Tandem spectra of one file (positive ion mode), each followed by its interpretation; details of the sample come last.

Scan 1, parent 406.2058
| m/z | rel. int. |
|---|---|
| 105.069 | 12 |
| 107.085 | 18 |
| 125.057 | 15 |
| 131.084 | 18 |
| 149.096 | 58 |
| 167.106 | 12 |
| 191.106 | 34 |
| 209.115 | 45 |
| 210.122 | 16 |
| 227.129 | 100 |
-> Ion formula C18H32NO9+; adduct and structure open. Class: Fatty Acyls. Confidence 1.00. Retention time: 330 s.
Fragment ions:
- 105.069 C8H9+
- 107.085 C8H11+
- 149.096 C10H13O+
- 167.106 C10H15O2+
- 191.106 C12H15O2+
- 227.129 C15H17NO+•

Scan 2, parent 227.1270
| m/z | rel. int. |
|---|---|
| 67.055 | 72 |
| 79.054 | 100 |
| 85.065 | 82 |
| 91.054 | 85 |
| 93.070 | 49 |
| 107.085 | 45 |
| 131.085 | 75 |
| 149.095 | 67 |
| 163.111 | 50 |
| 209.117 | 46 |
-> Ion formula C12H19O4+; adduct and structure open. Class: Fatty Acyls. Confidence 1.00. Retention time: 331 s.
Fragment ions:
- 67.055 C5H7+ (loss of C7H12O4)
- 79.054 C6H7+ (loss of C6H12O4)
- 85.065 C5H9O+ (loss of C7H10O3)
- 91.054 C7H7+ (loss of C5H12O4)
- 93.070 C7H9+ (loss of C5H10O4)
- 107.085 C8H11+ (loss of C4H8O4)
- 131.085 C10H11+ (loss of C2H8O4)
- 149.095 C10H13O+ (loss of C2H6O3)
- 163.111 C11H15O+ (loss of CH2O2 + H2O)
- 209.117 C12H17O3+ (loss of H2O)

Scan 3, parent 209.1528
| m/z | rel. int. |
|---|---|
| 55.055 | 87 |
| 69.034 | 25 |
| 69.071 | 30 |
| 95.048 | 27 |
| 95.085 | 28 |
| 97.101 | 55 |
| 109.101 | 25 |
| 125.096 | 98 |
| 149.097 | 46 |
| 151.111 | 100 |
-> Ion formula C13H21O2+; adduct and structure open. Confidence 1.00. Retention time: 339 s.
Fragment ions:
- 55.055 C4H7+ (loss of C9H14O2)
- 69.034 C4H5O+ (loss of C9H16O)
- 69.071 C5H9+ (loss of C8H12O2)
- 95.048 C6H7O+ (loss of C7H14O)
- 95.085 C7H11+ (loss of C6H10O2)
- 97.101 C7H13+ (loss of C6H8O2)
- 109.101 C8H13+ (loss of C5H8O2)
- 125.096 C8H13O+ (loss of C5H8O)
- 149.097 C10H13O+ (loss of C3H8O)
- 151.111 C10H15O+ (loss of C3H6O)
Possible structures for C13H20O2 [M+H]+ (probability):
- CC(=O)C=CC12OC1(C)CCCC2(C)C, p=0.19
- Theaspirone, CC1=CC(=O)CC(C)(C)C12CCC(C)O2, p=0.03
- other, p=0.78

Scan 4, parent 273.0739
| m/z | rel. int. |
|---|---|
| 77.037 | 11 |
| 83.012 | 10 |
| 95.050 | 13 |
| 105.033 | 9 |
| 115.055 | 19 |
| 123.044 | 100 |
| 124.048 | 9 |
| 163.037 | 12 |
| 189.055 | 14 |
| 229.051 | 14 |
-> Ion formula C15H13O5+; adduct and structure open. Confidence 0.91. Retention time: 339 s.
Fragment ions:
- 77.037 C6H5+ (loss of C9H8O5)
- 83.012 C4H3O2+ (loss of C11H10O3)
- 105.033 C7H5O+ (loss of C8H8O4)
- 115.055 C9H7+ (loss of C6H6O5)
- 123.044 C7H7O2+ (loss of C8H6O3)
- 189.055 C11H9O3+ (loss of C4H4O2)

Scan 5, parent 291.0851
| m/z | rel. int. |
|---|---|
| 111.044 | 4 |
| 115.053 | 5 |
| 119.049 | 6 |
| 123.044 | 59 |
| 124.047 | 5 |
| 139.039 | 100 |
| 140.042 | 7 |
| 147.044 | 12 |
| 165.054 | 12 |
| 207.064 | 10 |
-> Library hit: epicatechin; C15H14O6; [M+H]+; c1c(O)cc(O)c2c1OC(c1ccc(O)c(O)c1)C(O)C2. The isomer 3`,4,4`,5,7-Pentahydroxyflavan (Oc1cc(O)c2c(c1)OC(c1ccc(O)c(O)c1)CC2O) fits about as well. Belongs to Flavonoids. Retention time: 346 s.
Fragment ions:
- 111.044 C6H7O2+ (loss of C9H8O4)
- 119.049 C8H7O+ (loss of C7H8O5)
- 123.044 C7H7O2+ (loss of C8H8O4)
- 139.039 C7H7O3+ (loss of C8H8O3)
- 147.044 C9H7O2+ (loss of C6H8O4)
- 165.054 C9H9O3+ (loss of C6H6O3)
- 207.064 C11H11O4+ (loss of C4H4O2)

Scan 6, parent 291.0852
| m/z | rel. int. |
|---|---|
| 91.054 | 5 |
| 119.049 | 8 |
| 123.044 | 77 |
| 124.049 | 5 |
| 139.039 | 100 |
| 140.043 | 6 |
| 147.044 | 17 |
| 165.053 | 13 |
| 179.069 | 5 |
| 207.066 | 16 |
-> [M+H]+ of epicatechin (C15H14O6); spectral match. Oc1cc(O)c2c(c1)OC(c1ccc(O)c(O)c1)C(O)C2 The spectrum does not separate it from 3`,4,4`,5,7-Pentahydroxyflavan (Oc1cc(O)c2c(c1)OC(c1ccc(O)c(O)c1)CC2O). Belongs to Phenylpropanoids and polyketides / Flavonoids. Retention time: 346 s.
Fragment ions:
- 91.054 C7H7+
- 119.049 C8H7O+ (loss of C7H8O5)
- 123.044 C7H7O2+ (loss of C8H8O4)
- 139.039 C7H7O3+ (loss of C8H8O3)
- 147.044 C9H7O2+ (loss of C6H8O4)
- 165.053 C9H9O3+ (loss of C6H6O3)
- 179.069 C10H11O3+ (loss of C5H4O3)
- 207.066 C11H11O4+ (loss of C4H4O2)

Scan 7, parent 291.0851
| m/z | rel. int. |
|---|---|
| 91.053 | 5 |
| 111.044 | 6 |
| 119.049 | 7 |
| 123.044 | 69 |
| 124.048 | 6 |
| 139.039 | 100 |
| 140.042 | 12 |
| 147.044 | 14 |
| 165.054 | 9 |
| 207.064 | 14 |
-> Level 2: epicatechin | C15H14O6 | [M+H]+ | Oc1cc(O)c2c(c1)OC(c1ccc(O)c(O)c1)C(O)C2 Could also be 3`,4,4`,5,7-Pentahydroxyflavan (Oc1cc(O)c2c(c1)OC(c1ccc(O)c(O)c1)CC2O). (Phenylpropanoids and polyketides / Flavonoids). Retention time: 347 s.
Fragment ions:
- 111.044 C6H7O2+ (loss of C9H8O4)
- 119.049 C8H7O+ (loss of C7H8O5)
- 123.044 C7H7O2+ (loss of C8H8O4)
- 139.039 C7H7O3+ (loss of C8H8O3)
- 147.044 C9H7O2+ (loss of C6H8O4)
- 165.054 C9H9O3+ (loss of C6H6O3)
- 207.064 C11H11O4+ (loss of C4H4O2)

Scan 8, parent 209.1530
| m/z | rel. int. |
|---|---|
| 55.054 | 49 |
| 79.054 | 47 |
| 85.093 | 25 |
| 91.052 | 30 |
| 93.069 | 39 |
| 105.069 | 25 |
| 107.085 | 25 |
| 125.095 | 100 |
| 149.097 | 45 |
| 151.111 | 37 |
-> Ion formula C13H21O2+; adduct and structure open. Confidence 1.00. Retention time: 347 s.
Fragment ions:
- 55.054 C4H7+ (loss of C9H14O2)
- 79.054 C6H7+ (loss of C7H14O2)
- 93.069 C7H9+ (loss of C6H12O2)
- 105.069 C8H9+ (loss of C5H12O2)
- 107.085 C8H11+ (loss of C5H10O2)
- 125.095 C8H13O+ (loss of C5H8O)
- 151.111 C10H15O+ (loss of C3H6O)
Possible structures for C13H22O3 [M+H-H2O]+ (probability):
- 9-Epiblumenol B, CC1=CC(=O)CC(C)(C)C1(O)CCC(C)O, p=0.14
- other, p=0.86

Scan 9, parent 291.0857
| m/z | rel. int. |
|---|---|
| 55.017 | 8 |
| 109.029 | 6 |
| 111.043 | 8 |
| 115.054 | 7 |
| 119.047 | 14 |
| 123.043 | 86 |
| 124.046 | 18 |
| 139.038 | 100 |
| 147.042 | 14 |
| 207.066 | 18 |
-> Level 3: C15H14O6 | [M+H]+ | epicatechin or isomer | Oc1cc(O)c2c(c1)OC(c1ccc(O)c(O)c1)C(O)C2 Ambiguous: 3`,4,4`,5,7-Pentahydroxyflavan (Oc1cc(O)c2c(c1)OC(c1ccc(O)c(O)c1)CC2O) fits too. Class: Flavonoids. Retention time: 357 s.
Fragment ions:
- 55.017 C3H3O+
- 111.043 C6H7O2+ (loss of C9H8O4)
- 115.054 C9H7+ (loss of C6H8O6)
- 123.043 C7H7O2+ (loss of C8H8O4)
- 139.038 C7H7O3+ (loss of C8H8O3)
- 207.066 C11H11O4+ (loss of C4H4O2)

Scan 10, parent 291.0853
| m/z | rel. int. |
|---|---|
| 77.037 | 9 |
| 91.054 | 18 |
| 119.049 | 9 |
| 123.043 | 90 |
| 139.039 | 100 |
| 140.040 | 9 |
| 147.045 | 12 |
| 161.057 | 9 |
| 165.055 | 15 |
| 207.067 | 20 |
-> [M+H]+ of C15H14O6. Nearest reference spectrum epicatechin, Oc1cc(O)c2c(c1)OC(c1ccc(O)c(O)c1)C(O)C2; the fit is partial, so an isomer is as likely. Ambiguous: 3`,4,4`,5,7-Pentahydroxyflavan (Oc1cc(O)c2c(c1)OC(c1ccc(O)c(O)c1)CC2O) fits too. Belongs to Flavonoids. Retention time: 358 s.
Fragment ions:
- 91.054 C7H7+
- 119.049 C8H7O+ (loss of C7H8O5)
- 123.043 C7H7O2+ (loss of C8H8O4)
- 139.039 C7H7O3+ (loss of C8H8O3)
- 165.055 C9H9O3+ (loss of C6H6O3)

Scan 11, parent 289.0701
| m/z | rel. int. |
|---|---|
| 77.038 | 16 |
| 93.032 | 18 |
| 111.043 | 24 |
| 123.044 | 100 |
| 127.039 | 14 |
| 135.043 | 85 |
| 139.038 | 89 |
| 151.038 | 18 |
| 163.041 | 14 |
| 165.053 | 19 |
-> Ion formula C15H13O6+; adduct and structure open. Confidence 1.00. Retention time: 361 s.
Fragment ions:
- 77.038 C6H5+
- 93.032 C6H5O+ (loss of C9H8O5)
- 111.043 C6H7O2+ (loss of C9H6O4)
- 123.044 C7H7O2+ (loss of C8H6O4)
- 127.039 C6H7O3+ (loss of C9H6O3)
- 135.043 C8H7O2+ (loss of C7H6O4)
- 139.038 C7H7O3+ (loss of C8H6O3)
- 151.038 C8H7O3+ (loss of C7H6O3)

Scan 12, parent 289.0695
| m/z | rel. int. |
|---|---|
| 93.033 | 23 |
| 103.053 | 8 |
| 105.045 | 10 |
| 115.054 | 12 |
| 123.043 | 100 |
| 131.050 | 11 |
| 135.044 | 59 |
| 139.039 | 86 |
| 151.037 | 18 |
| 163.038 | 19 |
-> Ion formula C15H13O6+; adduct and structure open. Confidence 1.00. Retention time: 362 s.
Fragment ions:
- 93.033 C6H5O+ (loss of C9H8O5)
- 103.053 C8H7+ (loss of C7H6O6)
- 115.054 C9H7+ (loss of C6H6O6)
- 123.043 C7H7O2+ (loss of C8H6O4)
- 131.050 C9H7O+ (loss of C6H6O5)
- 135.044 C8H7O2+ (loss of C7H6O4)
- 139.039 C7H7O3+ (loss of C8H6O3)
- 163.038 C9H7O3+ (loss of C6H6O3)

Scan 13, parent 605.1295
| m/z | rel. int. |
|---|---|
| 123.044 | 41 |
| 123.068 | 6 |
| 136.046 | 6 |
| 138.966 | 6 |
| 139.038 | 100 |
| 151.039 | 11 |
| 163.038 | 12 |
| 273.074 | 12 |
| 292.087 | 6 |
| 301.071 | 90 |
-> C31H25O13+; most likely C31H24O13 as [M+H]+. No structure assigned. Class: Flavonoids. Confidence 0.92. Retention time: 363 s.
Fragment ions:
- 123.044 C7H7O2+
- 139.038 C7H7O3+
- 151.039 C8H7O3+
- 163.038 C9H7O3+
- 273.074 C15H13O5+
- 301.071 C16H13O6+

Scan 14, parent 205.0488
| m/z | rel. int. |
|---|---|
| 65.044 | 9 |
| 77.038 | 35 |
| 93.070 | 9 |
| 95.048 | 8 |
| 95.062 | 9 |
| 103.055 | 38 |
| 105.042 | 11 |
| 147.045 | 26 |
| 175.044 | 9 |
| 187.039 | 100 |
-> Ion formula C11H9O4+; adduct and structure open. Confidence 0.99. Retention time: 363 s.
Fragment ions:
- 77.038 C6H5+ (loss of C5H4O4)
- 103.055 C8H7+ (loss of C3H2O4)
- 187.039 C11H7O3+ (loss of H2O)

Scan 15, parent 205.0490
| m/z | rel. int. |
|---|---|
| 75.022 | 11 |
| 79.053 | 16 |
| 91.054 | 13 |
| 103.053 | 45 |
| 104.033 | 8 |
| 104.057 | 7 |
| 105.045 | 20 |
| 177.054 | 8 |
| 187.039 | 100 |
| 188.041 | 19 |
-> C11H9O4+; most likely C11H8O4 as [M+H]+. No structure assigned. Confidence 0.96. Retention time: 364 s.
Fragment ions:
- 91.054 C7H7+ (loss of C4H2O4)
- 103.053 C8H7+ (loss of C3H2O4)
- 177.054 C10H9O3+ (loss of CO)
- 187.039 C11H7O3+ (loss of H2O)

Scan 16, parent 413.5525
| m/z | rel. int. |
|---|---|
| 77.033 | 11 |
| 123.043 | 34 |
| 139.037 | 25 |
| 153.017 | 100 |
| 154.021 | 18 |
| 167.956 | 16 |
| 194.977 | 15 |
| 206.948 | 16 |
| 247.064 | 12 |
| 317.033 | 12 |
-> Not annotated. Retention time: 365 s.

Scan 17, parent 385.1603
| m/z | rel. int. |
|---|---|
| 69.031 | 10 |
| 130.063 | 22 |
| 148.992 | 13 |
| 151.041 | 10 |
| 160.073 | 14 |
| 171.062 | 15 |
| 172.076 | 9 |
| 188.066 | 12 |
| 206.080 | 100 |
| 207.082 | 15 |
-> No confident match or formula. Retention time: 370 s.

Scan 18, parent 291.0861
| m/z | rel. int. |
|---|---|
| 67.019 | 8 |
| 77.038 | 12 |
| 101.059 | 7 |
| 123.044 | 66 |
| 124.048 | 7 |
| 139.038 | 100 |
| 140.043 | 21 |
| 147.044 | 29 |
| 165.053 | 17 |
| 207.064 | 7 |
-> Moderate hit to epicatechin, Oc1cc(O)c2c(c1)OC(c1ccc(O)c(O)c1)C(O)C2; C15H14O6 as [M+H]+. The formula is firmer than the structure. Ambiguous: 3`,4,4`,5,7-Pentahydroxyflavan (Oc1cc(O)c2c(c1)OC(c1ccc(O)c(O)c1)CC2O) fits too. (Flavonoids). Retention time: 371 s.
Fragment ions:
- 123.044 C7H7O2+ (loss of C8H8O4)
- 139.038 C7H7O3+ (loss of C8H8O3)
- 147.044 C9H7O2+ (loss of C6H8O4)
- 165.053 C9H9O3+ (loss of C6H6O3)
- 207.064 C11H11O4+ (loss of C4H4O2)

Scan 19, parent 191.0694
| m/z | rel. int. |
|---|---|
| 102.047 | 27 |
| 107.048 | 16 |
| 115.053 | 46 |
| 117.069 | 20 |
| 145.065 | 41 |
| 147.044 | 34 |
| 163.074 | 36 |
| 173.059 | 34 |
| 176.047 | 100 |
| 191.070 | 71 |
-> Ion formula C11H11O3+; adduct and structure open. Confidence 1.00. Retention time: 376 s.
Fragment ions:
- 102.047 C8H6+•
- 107.048 C7H7O+ (loss of C4H4O2)
- 115.053 C9H7+ (loss of C2H4O3)
- 117.069 C9H9+ (loss of C2H2O3)
- 145.065 C10H9O+ (loss of CH2O2)
- 147.044 C9H7O2+ (loss of C2H4O)
- 173.059 C11H9O2+ (loss of H2O)
- 176.047 C10H8O3+•
- 191.070 precursor

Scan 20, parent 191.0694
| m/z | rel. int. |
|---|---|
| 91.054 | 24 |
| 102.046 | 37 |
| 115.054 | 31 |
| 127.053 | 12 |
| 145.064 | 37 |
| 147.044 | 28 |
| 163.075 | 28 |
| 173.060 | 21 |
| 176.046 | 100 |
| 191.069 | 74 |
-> Ion formula C11H11O3+; adduct and structure open. Confidence 1.00. Retention time: 377 s.
Fragment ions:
- 91.054 C7H7+ (loss of C4H4O3)
- 102.046 C8H6+•
- 115.054 C9H7+ (loss of C2H4O3)
- 145.064 C10H9O+ (loss of CH2O2)
- 147.044 C9H7O2+ (loss of C2H4O)
- 163.075 C10H11O2+ (loss of CO)
- 173.060 C11H9O2+ (loss of H2O)
- 176.046 C10H8O3+•
- 191.069 precursor

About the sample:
Source: Nepenthes x ventrata
MS platform: Bruker Daltonics maXis series
Run details: extract: polar (methanol buffer); treatment: untreated (no prey); method: concentrated injection, positive mode; material: leaf blade; time: 72 h
Project: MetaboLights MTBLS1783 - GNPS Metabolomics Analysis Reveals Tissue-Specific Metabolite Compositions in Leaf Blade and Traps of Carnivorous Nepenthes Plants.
